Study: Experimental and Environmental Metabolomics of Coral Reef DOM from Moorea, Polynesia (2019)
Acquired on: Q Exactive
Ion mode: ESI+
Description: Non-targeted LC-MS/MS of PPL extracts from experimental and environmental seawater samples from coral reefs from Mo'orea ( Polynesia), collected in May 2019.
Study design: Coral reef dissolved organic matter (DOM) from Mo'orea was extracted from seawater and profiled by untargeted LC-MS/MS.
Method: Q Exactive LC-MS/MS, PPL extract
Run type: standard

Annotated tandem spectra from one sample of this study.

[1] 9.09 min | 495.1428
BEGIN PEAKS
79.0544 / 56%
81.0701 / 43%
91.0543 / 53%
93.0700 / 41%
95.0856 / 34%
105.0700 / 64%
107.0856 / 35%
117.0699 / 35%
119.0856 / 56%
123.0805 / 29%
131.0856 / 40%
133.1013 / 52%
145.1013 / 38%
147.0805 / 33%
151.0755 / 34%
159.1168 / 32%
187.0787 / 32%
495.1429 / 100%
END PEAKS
Ion C25H28KO8+; neutral C25H28O8, RDBE 12; structure open.
Annotated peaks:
- m/z 495.1429 C25H28KO8+ (precursor)
- m/z 159.1168 C12H15+
- m/z 151.0755 C9H11O2+
- m/z 147.0805 C10H11O+
- m/z 145.1013 C11H13+
- m/z 133.1013 C10H13+
- m/z 131.0856 C10H11+
- m/z 123.0805 C8H11O+
- m/z 119.0856 C9H11+
- m/z 117.0699 C9H9+
- m/z 107.0856 C8H11+
- m/z 105.0700 C8H9+
- m/z 95.0856 C7H11+
- m/z 93.0700 C7H9+
- m/z 91.0543 C7H7+
- m/z 81.0701 C6H9+
- m/z 79.0544 C6H7+

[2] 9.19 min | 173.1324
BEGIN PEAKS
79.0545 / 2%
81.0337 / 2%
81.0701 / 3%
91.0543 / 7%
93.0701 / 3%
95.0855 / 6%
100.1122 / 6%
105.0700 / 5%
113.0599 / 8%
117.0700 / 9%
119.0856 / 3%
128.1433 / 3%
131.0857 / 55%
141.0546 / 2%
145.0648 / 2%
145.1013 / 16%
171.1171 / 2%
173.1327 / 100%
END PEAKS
The ion is C13H17+.
Chance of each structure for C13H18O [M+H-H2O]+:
- 10-tetracyclo[6.4.0.04,12.05,9]dodec-10-enylmethanol, OCC1=CC2C3CCC2C2CCC3C12, p=0.05
- 2,3,4,5,6,7,8,9-octahydro-1H-fluoren-9-ol, OC1C2=C(CCCC2)C2=C1CCCC2, p=0.05
- not listed, p=0.90
Annotated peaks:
- m/z 173.1327 C13H17+ (precursor)
- m/z 145.1013 C11H13+
- m/z 131.0857 C10H11+
- m/z 119.0856 C9H11+
- m/z 117.0700 C9H9+
- m/z 105.0700 C8H9+
- m/z 95.0855 C7H11+
- m/z 93.0701 C7H9+
- m/z 91.0543 C7H7+
- m/z 81.0701 C6H9+
- m/z 79.0545 C6H7+

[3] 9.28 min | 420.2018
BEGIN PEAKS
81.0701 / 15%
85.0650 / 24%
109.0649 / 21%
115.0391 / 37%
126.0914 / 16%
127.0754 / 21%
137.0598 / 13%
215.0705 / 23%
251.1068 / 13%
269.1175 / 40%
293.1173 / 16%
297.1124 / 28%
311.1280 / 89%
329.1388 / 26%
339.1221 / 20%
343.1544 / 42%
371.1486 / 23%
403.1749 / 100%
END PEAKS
Likely formula C22H26O7 ([M+NH4]+, ion C22H30NO7+).
Annotated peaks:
- m/z 403.1749 C22H27O7+
- m/z 371.1486 C21H23O6+
- m/z 343.1544 C20H23O5+
- m/z 339.1221 C20H19O5+
- m/z 329.1388 C19H21O5+
- m/z 311.1280 C19H19O4+
- m/z 293.1173 C19H17O3+
- m/z 269.1175 C17H17O3+
- m/z 215.0705 C13H11O3+
- m/z 137.0598 C8H9O2+
- m/z 127.0754 C7H11O2+
- m/z 115.0391 C5H7O3+
- m/z 109.0649 C7H9O+
- m/z 85.0650 C5H9O+
- m/z 81.0701 C6H9+

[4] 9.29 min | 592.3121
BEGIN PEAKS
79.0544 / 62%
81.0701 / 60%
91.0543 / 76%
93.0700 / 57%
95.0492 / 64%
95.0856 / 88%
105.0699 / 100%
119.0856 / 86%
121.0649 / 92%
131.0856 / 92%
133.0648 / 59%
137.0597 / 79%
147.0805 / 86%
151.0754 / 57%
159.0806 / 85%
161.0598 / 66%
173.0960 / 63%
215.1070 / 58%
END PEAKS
The ion is C31H46NO10+.
Annotated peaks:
- m/z 215.1070 C14H15O2+
- m/z 173.0960 C12H13O+
- m/z 161.0598 C10H9O2+
- m/z 159.0806 C11H11O+
- m/z 151.0754 C9H11O2+
- m/z 147.0805 C10H11O+
- m/z 137.0597 C8H9O2+
- m/z 133.0648 C9H9O+
- m/z 131.0856 C10H11+
- m/z 121.0649 C8H9O+
- m/z 119.0856 C9H11+
- m/z 105.0699 C8H9+
- m/z 95.0856 C7H11+
- m/z 95.0492 C6H7O+
- m/z 93.0700 C7H9+
- m/z 91.0543 C7H7+
- m/z 81.0701 C6H9+
- m/z 79.0544 C6H7+

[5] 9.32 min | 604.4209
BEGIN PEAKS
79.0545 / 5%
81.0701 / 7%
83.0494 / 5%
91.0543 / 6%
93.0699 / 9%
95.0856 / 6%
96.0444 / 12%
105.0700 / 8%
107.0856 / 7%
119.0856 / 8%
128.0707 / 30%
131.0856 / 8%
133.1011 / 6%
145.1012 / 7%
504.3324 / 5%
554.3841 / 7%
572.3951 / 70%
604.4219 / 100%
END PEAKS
The ion is C35H58NO7+.
Annotated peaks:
- m/z 604.4219 C35H58NO7+ (precursor)
- m/z 572.3951 C34H54NO6+
- m/z 554.3841 C34H52NO5+
- m/z 504.3324 C29H46NO6+
- m/z 145.1012 C11H13+
- m/z 133.1011 C10H13+
- m/z 131.0856 C10H11+
- m/z 128.0707 C6H10NO2+
- m/z 119.0856 C9H11+
- m/z 107.0856 C8H11+
- m/z 105.0700 C8H9+
- m/z 96.0444 C5H6NO+
- m/z 95.0856 C7H11+
- m/z 93.0699 C7H9+
- m/z 91.0543 C7H7+
- m/z 83.0494 C5H7O+
- m/z 81.0701 C6H9+
- m/z 79.0545 C6H7+

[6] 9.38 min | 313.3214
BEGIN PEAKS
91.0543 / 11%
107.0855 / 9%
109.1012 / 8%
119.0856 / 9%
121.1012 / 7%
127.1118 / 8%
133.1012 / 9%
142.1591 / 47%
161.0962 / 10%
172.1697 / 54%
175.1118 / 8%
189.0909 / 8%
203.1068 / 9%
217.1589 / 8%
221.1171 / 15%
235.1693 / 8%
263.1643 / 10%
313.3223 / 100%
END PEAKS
Likely formula C19H40N2O ([M+H]+, ion C19H41N2O+).
Annotated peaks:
- m/z 313.3223 C19H41N2O+ (precursor)
- m/z 172.1697 C10H22NO+
- m/z 142.1591 C9H20N+
- m/z 133.1012 C10H13+
- m/z 127.1118 C8H15O+
- m/z 121.1012 C9H13+
- m/z 119.0856 C9H11+
- m/z 109.1012 C8H13+
- m/z 107.0855 C8H11+
- m/z 91.0543 C7H7+

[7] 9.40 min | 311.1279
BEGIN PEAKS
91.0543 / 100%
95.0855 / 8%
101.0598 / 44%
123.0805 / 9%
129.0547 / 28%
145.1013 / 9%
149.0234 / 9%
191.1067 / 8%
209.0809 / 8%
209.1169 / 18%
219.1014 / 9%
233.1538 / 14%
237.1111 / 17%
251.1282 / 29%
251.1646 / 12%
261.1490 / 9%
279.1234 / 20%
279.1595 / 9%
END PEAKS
The ion is C19H19O4+.
Annotated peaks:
- m/z 219.1014 C13H15O3+
- m/z 209.0809 C11H13O4+
- m/z 191.1067 C12H15O2+
- m/z 149.0234 C8H5O3+
- m/z 145.1013 C11H13+
- m/z 129.0547 C6H9O3+
- m/z 123.0805 C8H11O+
- m/z 101.0598 C5H9O2+
- m/z 95.0855 C7H11+
- m/z 91.0543 C7H7+

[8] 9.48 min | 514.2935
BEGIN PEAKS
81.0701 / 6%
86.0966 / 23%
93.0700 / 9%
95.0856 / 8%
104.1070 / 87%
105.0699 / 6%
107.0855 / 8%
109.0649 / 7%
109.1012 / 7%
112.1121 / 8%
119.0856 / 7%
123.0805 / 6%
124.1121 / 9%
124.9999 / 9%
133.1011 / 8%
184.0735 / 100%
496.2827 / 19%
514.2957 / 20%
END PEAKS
Level 3: LPC 18:5 | C26H44NO7P | [M+H]+.
Annotated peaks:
- m/z 514.2957 C26H45NO7P+ (precursor)
- m/z 496.2827 C26H43NO6P+
- m/z 184.0735 C5H15NO4P+
- m/z 133.1011 C10H13+
- m/z 124.9999 C2H6O4P+
- m/z 124.1121 C8H14N+
- m/z 123.0805 C8H11O+
- m/z 119.0856 C9H11+
- m/z 112.1121 C7H14N+
- m/z 109.1012 C8H13+
- m/z 109.0649 C7H9O+
- m/z 107.0855 C8H11+
- m/z 105.0699 C8H9+
- m/z 104.1070 C5H14NO+
- m/z 95.0856 C7H11+
- m/z 93.0700 C7H9+
- m/z 86.0966 C5H12N+
- m/z 81.0701 C6H9+

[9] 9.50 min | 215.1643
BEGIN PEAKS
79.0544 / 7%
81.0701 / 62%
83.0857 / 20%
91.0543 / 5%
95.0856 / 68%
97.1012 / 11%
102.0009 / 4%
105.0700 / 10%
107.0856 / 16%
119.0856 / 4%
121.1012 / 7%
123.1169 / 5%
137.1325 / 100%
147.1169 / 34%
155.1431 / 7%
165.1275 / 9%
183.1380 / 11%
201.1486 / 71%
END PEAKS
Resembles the [M+H]+ spectrum of 3-hydroxy-8-undecenoic acid (CCC=CCCCCC(O)CC(=O)O, m/z 201.1485); the precursor differs by +CH2. Formula C12H22O3, [M+H]+. The link is tentative.
Annotated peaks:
- m/z 201.1486 C11H21O3+
- m/z 183.1380 C11H19O2+
- m/z 165.1275 C11H17O+
- m/z 155.1431 C10H19O+
- m/z 147.1169 C11H15+
- m/z 137.1325 C10H17+
- m/z 123.1169 C9H15+
- m/z 121.1012 C9H13+
- m/z 119.0856 C9H11+
- m/z 107.0856 C8H11+
- m/z 105.0700 C8H9+
- m/z 97.1012 C7H13+
- m/z 95.0856 C7H11+
- m/z 91.0543 C7H7+
- m/z 83.0857 C6H11+
- m/z 81.0701 C6H9+
- m/z 79.0544 C6H7+

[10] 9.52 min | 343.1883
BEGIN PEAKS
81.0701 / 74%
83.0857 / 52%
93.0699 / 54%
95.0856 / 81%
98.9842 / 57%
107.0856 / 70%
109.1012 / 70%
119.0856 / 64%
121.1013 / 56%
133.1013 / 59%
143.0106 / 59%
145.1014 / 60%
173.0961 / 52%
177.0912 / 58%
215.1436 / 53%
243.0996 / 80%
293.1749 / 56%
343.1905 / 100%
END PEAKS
The ion is C19H28NaO4+. Another ion of the same compound would help confirm this.
Annotated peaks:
- m/z 343.1905 C19H28NaO4+ (precursor)
- m/z 293.1749 C17H25O4+
- m/z 243.0996 C13H16NaO3+
- m/z 215.1436 C15H19O+
- m/z 177.0912 C11H13O2+
- m/z 173.0961 C12H13O+
- m/z 145.1014 C11H13+
- m/z 143.0106 C7H4NaO2+
- m/z 133.1013 C10H13+
- m/z 121.1013 C9H13+
- m/z 119.0856 C9H11+
- m/z 109.1012 C8H13+
- m/z 107.0856 C8H11+
- m/z 95.0856 C7H11+
- m/z 93.0699 C7H9+
- m/z 83.0857 C6H11+
- m/z 81.0701 C6H9+

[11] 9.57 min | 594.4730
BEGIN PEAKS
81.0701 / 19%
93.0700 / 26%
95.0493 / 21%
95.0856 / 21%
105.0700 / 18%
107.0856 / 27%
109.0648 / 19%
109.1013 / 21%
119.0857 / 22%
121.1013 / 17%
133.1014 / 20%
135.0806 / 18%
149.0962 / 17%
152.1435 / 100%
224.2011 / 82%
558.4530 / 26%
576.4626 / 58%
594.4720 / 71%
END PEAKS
The ion is C35H64NO6+.
Annotated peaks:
- m/z 594.4720 C35H64NO6+ (precursor)
- m/z 576.4626 C35H62NO5+
- m/z 558.4530 C35H60NO4+
- m/z 224.2011 C14H26NO+
- m/z 152.1435 C10H18N+
- m/z 149.0962 C10H13O+
- m/z 135.0806 C9H11O+
- m/z 133.1014 C10H13+
- m/z 121.1013 C9H13+
- m/z 119.0857 C9H11+
- m/z 109.1013 C8H13+
- m/z 109.0648 C7H9O+
- m/z 107.0856 C8H11+
- m/z 105.0700 C8H9+
- m/z 95.0856 C7H11+
- m/z 95.0493 C6H7O+
- m/z 93.0700 C7H9+
- m/z 81.0701 C6H9+

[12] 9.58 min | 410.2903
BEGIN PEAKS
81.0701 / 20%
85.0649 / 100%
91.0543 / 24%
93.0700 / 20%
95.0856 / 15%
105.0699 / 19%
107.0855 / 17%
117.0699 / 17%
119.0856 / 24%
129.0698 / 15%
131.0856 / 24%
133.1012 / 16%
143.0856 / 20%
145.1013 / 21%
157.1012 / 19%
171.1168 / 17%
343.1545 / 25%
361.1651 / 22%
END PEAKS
Likely formula C23H36O5 ([M+NH4]+, ion C23H40NO5+).
Annotated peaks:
- m/z 171.1168 C13H15+
- m/z 157.1012 C12H13+
- m/z 145.1013 C11H13+
- m/z 143.0856 C11H11+
- m/z 133.1012 C10H13+
- m/z 131.0856 C10H11+
- m/z 129.0698 C10H9+
- m/z 119.0856 C9H11+
- m/z 117.0699 C9H9+
- m/z 107.0855 C8H11+
- m/z 105.0699 C8H9+
- m/z 95.0856 C7H11+
- m/z 93.0700 C7H9+
- m/z 91.0543 C7H7+
- m/z 85.0649 C5H9O+
- m/z 81.0701 C6H9+

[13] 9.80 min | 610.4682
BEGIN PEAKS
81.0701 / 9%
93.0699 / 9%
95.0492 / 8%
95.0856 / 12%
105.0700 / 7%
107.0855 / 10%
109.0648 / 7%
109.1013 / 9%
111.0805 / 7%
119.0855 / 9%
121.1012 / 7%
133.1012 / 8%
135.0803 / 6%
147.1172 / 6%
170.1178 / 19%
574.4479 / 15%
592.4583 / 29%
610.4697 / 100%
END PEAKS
Best ion formula, uncertain: C35H64NO7+.
Chance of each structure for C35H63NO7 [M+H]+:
- CCCCCCCCCCCCC(O)C1CCC(C(O)CCCCC(CCCCCC(O)CC2=CC(C)OC2=O)=NO)O1, p=0.13
- not listed, p=0.87
Annotated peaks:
- m/z 610.4697 C35H64NO7+ (precursor)
- m/z 592.4583 C35H62NO6+
- m/z 574.4479 C35H60NO5+
- m/z 170.1178 C9H16NO2+
- m/z 147.1172 C11H15+
- m/z 135.0803 C9H11O+
- m/z 133.1012 C10H13+
- m/z 121.1012 C9H13+
- m/z 119.0855 C9H11+
- m/z 111.0805 C7H11O+
- m/z 109.1013 C8H13+
- m/z 109.0648 C7H9O+
- m/z 107.0855 C8H11+
- m/z 105.0700 C8H9+
- m/z 95.0856 C7H11+
- m/z 95.0492 C6H7O+
- m/z 93.0699 C7H9+
- m/z 81.0701 C6H9+

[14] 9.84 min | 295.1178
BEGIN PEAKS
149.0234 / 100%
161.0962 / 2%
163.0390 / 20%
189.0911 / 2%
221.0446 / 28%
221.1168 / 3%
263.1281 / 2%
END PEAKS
Likely formula C15H18O6 ([M+H]+, ion C15H19O6+). Likely class: Benzene and substituted derivatives.
Annotated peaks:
- m/z 221.0446 C11H9O5+
- m/z 163.0390 C9H7O3+
- m/z 149.0234 C8H5O3+

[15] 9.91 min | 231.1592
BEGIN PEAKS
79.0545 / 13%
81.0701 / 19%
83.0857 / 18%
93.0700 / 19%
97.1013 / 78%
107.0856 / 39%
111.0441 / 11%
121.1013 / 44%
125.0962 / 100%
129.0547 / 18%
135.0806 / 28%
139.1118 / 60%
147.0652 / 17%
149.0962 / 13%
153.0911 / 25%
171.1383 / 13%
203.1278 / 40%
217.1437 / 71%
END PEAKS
Likely formula C12H22O4 ([M+H]+, ion C12H23O4+).
Annotated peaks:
- m/z 217.1437 C11H21O4+
- m/z 203.1278 C10H19O4+
- m/z 171.1383 C10H19O2+
- m/z 153.0911 C9H13O2+
- m/z 149.0962 C10H13O+
- m/z 147.0652 C6H11O4+
- m/z 139.1118 C9H15O+
- m/z 135.0806 C9H11O+
- m/z 129.0547 C6H9O3+
- m/z 125.0962 C8H13O+
- m/z 121.1013 C9H13+
- m/z 111.0441 C6H7O2+
- m/z 107.0856 C8H11+
- m/z 97.1013 C7H13+
- m/z 93.0700 C7H9+
- m/z 83.0857 C6H11+
- m/z 81.0701 C6H9+
- m/z 79.0545 C6H7+

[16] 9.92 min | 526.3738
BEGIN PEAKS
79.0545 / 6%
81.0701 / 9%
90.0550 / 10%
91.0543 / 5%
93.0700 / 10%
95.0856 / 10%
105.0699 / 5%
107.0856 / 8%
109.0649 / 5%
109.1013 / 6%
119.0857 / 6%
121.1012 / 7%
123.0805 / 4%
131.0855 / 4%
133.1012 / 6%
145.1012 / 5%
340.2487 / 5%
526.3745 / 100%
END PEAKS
The ion is best explained as C29H52NO7+.
Annotated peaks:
- m/z 526.3745 C29H52NO7+ (precursor)
- m/z 340.2487 C19H34NO4+
- m/z 145.1012 C11H13+
- m/z 133.1012 C10H13+
- m/z 131.0855 C10H11+
- m/z 123.0805 C8H11O+
- m/z 121.1012 C9H13+
- m/z 119.0857 C9H11+
- m/z 109.1013 C8H13+
- m/z 109.0649 C7H9O+
- m/z 107.0856 C8H11+
- m/z 105.0699 C8H9+
- m/z 95.0856 C7H11+
- m/z 93.0700 C7H9+
- m/z 91.0543 C7H7+
- m/z 90.0550 C3H8NO2+
- m/z 81.0701 C6H9+
- m/z 79.0545 C6H7+

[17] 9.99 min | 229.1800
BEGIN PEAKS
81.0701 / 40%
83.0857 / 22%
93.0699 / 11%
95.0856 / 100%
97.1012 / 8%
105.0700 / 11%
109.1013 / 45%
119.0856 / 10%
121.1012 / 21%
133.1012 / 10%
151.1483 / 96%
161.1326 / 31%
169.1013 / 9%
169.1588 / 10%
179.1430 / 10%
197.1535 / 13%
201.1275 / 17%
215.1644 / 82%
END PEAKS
Likely formula C13H24O3 ([M+H]+, ion C13H25O3+).
Annotated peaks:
- m/z 215.1644 C12H23O3+
- m/z 197.1535 C12H21O2+
- m/z 179.1430 C12H19O+
- m/z 169.1588 C11H21O+
- m/z 161.1326 C12H17+
- m/z 151.1483 C11H19+
- m/z 133.1012 C10H13+
- m/z 121.1012 C9H13+
- m/z 119.0856 C9H11+
- m/z 109.1013 C8H13+
- m/z 105.0700 C8H9+
- m/z 97.1012 C7H13+
- m/z 95.0856 C7H11+
- m/z 93.0699 C7H9+
- m/z 83.0857 C6H11+
- m/z 81.0701 C6H9+

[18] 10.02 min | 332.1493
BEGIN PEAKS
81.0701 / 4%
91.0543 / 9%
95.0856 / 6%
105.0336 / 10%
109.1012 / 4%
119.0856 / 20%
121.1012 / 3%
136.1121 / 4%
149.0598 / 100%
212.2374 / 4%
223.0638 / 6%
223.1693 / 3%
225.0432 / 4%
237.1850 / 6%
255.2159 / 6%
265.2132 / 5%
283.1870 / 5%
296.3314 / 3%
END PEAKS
The ion is C18H22NO5+.
Annotated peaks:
- m/z 149.0598 C9H9O2+
- m/z 136.1121 C9H14N+
- m/z 119.0856 C9H11+
- m/z 105.0336 C7H5O+
- m/z 95.0856 C7H11+
- m/z 91.0543 C7H7+

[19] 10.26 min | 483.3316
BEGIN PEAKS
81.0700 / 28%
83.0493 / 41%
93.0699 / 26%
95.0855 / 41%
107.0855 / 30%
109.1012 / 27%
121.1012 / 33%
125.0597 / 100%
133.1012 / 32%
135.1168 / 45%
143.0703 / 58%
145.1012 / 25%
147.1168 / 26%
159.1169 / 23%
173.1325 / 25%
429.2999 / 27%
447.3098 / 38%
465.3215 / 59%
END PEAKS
The ion is C27H47O7+.
Annotated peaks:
- m/z 465.3215 C27H45O6+
- m/z 447.3098 C27H43O5+
- m/z 429.2999 C27H41O4+
- m/z 173.1325 C13H17+
- m/z 159.1169 C12H15+
- m/z 147.1168 C11H15+
- m/z 145.1012 C11H13+
- m/z 143.0703 C7H11O3+
- m/z 135.1168 C10H15+
- m/z 133.1012 C10H13+
- m/z 125.0597 C7H9O2+
- m/z 121.1012 C9H13+
- m/z 109.1012 C8H13+
- m/z 107.0855 C8H11+
- m/z 95.0855 C7H11+
- m/z 93.0699 C7H9+
- m/z 83.0493 C5H7O+
- m/z 81.0700 C6H9+

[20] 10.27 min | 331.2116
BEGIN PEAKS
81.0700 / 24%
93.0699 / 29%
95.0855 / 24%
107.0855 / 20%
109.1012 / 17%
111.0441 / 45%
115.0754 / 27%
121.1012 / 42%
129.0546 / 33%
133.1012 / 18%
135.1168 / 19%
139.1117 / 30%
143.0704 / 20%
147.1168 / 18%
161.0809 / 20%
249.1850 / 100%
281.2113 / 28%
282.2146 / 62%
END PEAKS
Likely formula C17H30O6 ([M+H]+, ion C17H31O6+).
Annotated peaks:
- m/z 249.1850 C16H25O2+
- m/z 161.0809 C7H13O4+
- m/z 147.1168 C11H15+
- m/z 143.0704 C7H11O3+
- m/z 139.1117 C9H15O+
- m/z 135.1168 C10H15+
- m/z 133.1012 C10H13+
- m/z 129.0546 C6H9O3+
- m/z 121.1012 C9H13+
- m/z 115.0754 C6H11O2+
- m/z 111.0441 C6H7O2+
- m/z 109.1012 C8H13+
- m/z 107.0855 C8H11+
- m/z 95.0855 C7H11+
- m/z 93.0699 C7H9+
- m/z 81.0700 C6H9+

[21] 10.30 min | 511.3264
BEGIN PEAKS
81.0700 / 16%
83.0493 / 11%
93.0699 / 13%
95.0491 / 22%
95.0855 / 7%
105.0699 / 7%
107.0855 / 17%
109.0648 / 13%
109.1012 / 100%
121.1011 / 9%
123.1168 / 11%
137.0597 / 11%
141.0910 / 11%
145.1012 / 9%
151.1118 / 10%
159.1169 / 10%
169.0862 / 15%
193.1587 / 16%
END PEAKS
Likely formula C28H46O8 ([M+H]+, ion C28H47O8+).
Annotated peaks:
- m/z 193.1587 C13H21O+
- m/z 169.0862 C9H13O3+
- m/z 159.1169 C12H15+
- m/z 151.1118 C10H15O+
- m/z 145.1012 C11H13+
- m/z 141.0910 C8H13O2+
- m/z 137.0597 C8H9O2+
- m/z 123.1168 C9H15+
- m/z 121.1011 C9H13+
- m/z 109.1012 C8H13+
- m/z 109.0648 C7H9O+
- m/z 107.0855 C8H11+
- m/z 105.0699 C8H9+
- m/z 95.0855 C7H11+
- m/z 95.0491 C6H7O+
- m/z 93.0699 C7H9+
- m/z 83.0493 C5H7O+
- m/z 81.0700 C6H9+

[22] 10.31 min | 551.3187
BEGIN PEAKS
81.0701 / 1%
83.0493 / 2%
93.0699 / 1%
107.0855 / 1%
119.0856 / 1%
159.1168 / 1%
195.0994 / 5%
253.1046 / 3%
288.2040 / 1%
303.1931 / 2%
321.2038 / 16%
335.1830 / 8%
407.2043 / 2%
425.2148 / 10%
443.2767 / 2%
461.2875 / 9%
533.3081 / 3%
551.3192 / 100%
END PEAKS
Likely formula C28H48O9 ([M+Na]+, ion C28H48NaO9+).
Annotated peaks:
- m/z 551.3192 C28H48NaO9+ (precursor)
- m/z 533.3081 C28H46NaO8+
- m/z 461.2875 C25H42NaO6+
- m/z 443.2767 C25H40NaO5+
- m/z 425.2148 C20H34NaO8+
- m/z 407.2043 C20H32NaO7+
- m/z 335.1830 C17H28NaO5+
- m/z 321.2038 C17H30NaO4+
- m/z 303.1931 C17H28NaO3+
- m/z 253.1046 C11H18NaO5+
- m/z 195.0994 C9H16NaO3+
- m/z 159.1168 C12H15+
- m/z 119.0856 C9H11+
- m/z 107.0855 C8H11+
- m/z 93.0699 C7H9+
- m/z 83.0493 C5H7O+
- m/z 81.0701 C6H9+

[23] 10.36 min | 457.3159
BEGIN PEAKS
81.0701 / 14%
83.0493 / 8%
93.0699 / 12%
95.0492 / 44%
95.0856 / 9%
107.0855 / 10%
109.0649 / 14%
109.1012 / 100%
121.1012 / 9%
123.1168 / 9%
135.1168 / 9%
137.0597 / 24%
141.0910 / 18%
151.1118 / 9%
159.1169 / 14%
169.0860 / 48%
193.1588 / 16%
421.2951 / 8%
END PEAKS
Best ion formula, uncertain: C25H45O7+.
Annotated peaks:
- m/z 421.2951 C25H41O5+
- m/z 193.1588 C13H21O+
- m/z 169.0860 C9H13O3+
- m/z 159.1169 C12H15+
- m/z 151.1118 C10H15O+
- m/z 141.0910 C8H13O2+
- m/z 137.0597 C8H9O2+
- m/z 135.1168 C10H15+
- m/z 123.1168 C9H15+
- m/z 121.1012 C9H13+
- m/z 109.1012 C8H13+
- m/z 109.0649 C7H9O+
- m/z 107.0855 C8H11+
- m/z 95.0856 C7H11+
- m/z 95.0492 C6H7O+
- m/z 93.0699 C7H9+
- m/z 83.0493 C5H7O+
- m/z 81.0701 C6H9+

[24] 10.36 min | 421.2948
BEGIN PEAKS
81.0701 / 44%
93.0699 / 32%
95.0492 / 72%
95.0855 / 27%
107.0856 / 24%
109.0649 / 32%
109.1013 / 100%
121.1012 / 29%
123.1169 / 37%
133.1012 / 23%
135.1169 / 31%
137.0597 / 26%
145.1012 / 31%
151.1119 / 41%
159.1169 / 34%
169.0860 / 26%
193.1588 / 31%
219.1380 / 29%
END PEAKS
The ion is C25H41O5+. Likely class: Prenol lipids.
Annotated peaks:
- m/z 219.1380 C14H19O2+
- m/z 193.1588 C13H21O+
- m/z 169.0860 C9H13O3+
- m/z 159.1169 C12H15+
- m/z 151.1119 C10H15O+
- m/z 145.1012 C11H13+
- m/z 137.0597 C8H9O2+
- m/z 135.1169 C10H15+
- m/z 133.1012 C10H13+
- m/z 123.1169 C9H15+
- m/z 121.1012 C9H13+
- m/z 109.1013 C8H13+
- m/z 109.0649 C7H9O+
- m/z 107.0856 C8H11+
- m/z 95.0855 C7H11+
- m/z 95.0492 C6H7O+
- m/z 93.0699 C7H9+
- m/z 81.0701 C6H9+

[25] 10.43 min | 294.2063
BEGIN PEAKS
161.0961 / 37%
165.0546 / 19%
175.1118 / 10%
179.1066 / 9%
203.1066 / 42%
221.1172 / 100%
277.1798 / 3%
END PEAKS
The ion is C17H28NO3+. Likely class: Benzene and substituted derivatives.
Annotated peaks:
- m/z 221.1172 C13H17O3+
- m/z 179.1066 C11H15O2+
- m/z 175.1118 C12H15O+
- m/z 165.0546 C9H9O3+
- m/z 161.0961 C11H13O+

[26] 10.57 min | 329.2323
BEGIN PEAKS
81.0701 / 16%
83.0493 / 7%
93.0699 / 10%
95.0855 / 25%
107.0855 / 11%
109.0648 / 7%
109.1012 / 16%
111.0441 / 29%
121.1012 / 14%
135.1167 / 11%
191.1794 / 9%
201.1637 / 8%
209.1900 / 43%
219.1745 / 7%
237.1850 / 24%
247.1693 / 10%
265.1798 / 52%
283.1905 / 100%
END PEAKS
Likely formula C18H32O5 ([M+H]+, ion C18H33O5+).
Annotated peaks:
- m/z 283.1905 C16H27O4+
- m/z 265.1798 C16H25O3+
- m/z 247.1693 C16H23O2+
- m/z 237.1850 C15H25O2+
- m/z 219.1745 C15H23O+
- m/z 209.1900 C14H25O+
- m/z 201.1637 C15H21+
- m/z 191.1794 C14H23+
- m/z 135.1167 C10H15+
- m/z 121.1012 C9H13+
- m/z 111.0441 C6H7O2+
- m/z 109.1012 C8H13+
- m/z 109.0648 C7H9O+
- m/z 107.0855 C8H11+
- m/z 95.0855 C7H11+
- m/z 93.0699 C7H9+
- m/z 83.0493 C5H7O+
- m/z 81.0701 C6H9+

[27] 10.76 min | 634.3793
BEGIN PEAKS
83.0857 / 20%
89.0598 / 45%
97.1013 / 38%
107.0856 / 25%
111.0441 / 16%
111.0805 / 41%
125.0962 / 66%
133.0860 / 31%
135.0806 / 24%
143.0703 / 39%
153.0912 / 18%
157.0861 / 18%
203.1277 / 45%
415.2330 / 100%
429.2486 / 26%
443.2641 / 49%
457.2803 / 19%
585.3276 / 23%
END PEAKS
Likely formula C31H52O12 ([M+NH4]+, ion C31H56NO12+).
Annotated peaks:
- m/z 585.3276 C30H49O11+
- m/z 457.2803 C24H41O8+
- m/z 443.2641 C23H39O8+
- m/z 429.2486 C22H37O8+
- m/z 415.2330 C21H35O8+
- m/z 203.1277 C10H19O4+
- m/z 157.0861 C8H13O3+
- m/z 153.0912 C9H13O2+
- m/z 143.0703 C7H11O3+
- m/z 135.0806 C9H11O+
- m/z 133.0860 C6H13O3+
- m/z 125.0962 C8H13O+
- m/z 111.0805 C7H11O+
- m/z 111.0441 C6H7O2+
- m/z 107.0856 C8H11+
- m/z 97.1013 C7H13+
- m/z 89.0598 C4H9O2+
- m/z 83.0857 C6H11+

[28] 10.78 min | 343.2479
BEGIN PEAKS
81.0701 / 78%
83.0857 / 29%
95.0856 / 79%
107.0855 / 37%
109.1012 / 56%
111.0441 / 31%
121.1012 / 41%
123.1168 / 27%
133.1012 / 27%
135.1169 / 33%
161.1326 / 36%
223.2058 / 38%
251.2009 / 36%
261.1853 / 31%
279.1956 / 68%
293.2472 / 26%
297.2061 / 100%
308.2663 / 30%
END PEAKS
Likely formula C19H34O5 ([M+H]+, ion C19H35O5+).
Annotated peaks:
- m/z 297.2061 C17H29O4+
- m/z 279.1956 C17H27O3+
- m/z 261.1853 C17H25O2+
- m/z 251.2009 C16H27O2+
- m/z 223.2058 C15H27O+
- m/z 161.1326 C12H17+
- m/z 135.1169 C10H15+
- m/z 133.1012 C10H13+
- m/z 123.1168 C9H15+
- m/z 121.1012 C9H13+
- m/z 111.0441 C6H7O2+
- m/z 109.1012 C8H13+
- m/z 107.0855 C8H11+
- m/z 95.0856 C7H11+
- m/z 83.0857 C6H11+
- m/z 81.0701 C6H9+

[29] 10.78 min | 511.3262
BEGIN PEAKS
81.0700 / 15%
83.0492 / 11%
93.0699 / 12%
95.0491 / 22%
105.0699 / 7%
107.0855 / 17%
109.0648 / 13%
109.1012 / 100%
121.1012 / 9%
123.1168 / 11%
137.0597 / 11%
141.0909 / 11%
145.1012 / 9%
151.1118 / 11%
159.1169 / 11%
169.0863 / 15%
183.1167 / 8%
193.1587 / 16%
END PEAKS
Likely formula C28H46O8 ([M+H]+, ion C28H47O8+).
Annotated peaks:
- m/z 193.1587 C13H21O+
- m/z 183.1167 C14H15+
- m/z 169.0863 C9H13O3+
- m/z 159.1169 C12H15+
- m/z 151.1118 C10H15O+
- m/z 145.1012 C11H13+
- m/z 141.0909 C8H13O2+
- m/z 137.0597 C8H9O2+
- m/z 123.1168 C9H15+
- m/z 121.1012 C9H13+
- m/z 109.1012 C8H13+
- m/z 109.0648 C7H9O+
- m/z 107.0855 C8H11+
- m/z 105.0699 C8H9+
- m/z 95.0491 C6H7O+
- m/z 93.0699 C7H9+
- m/z 83.0492 C5H7O+
- m/z 81.0700 C6H9+
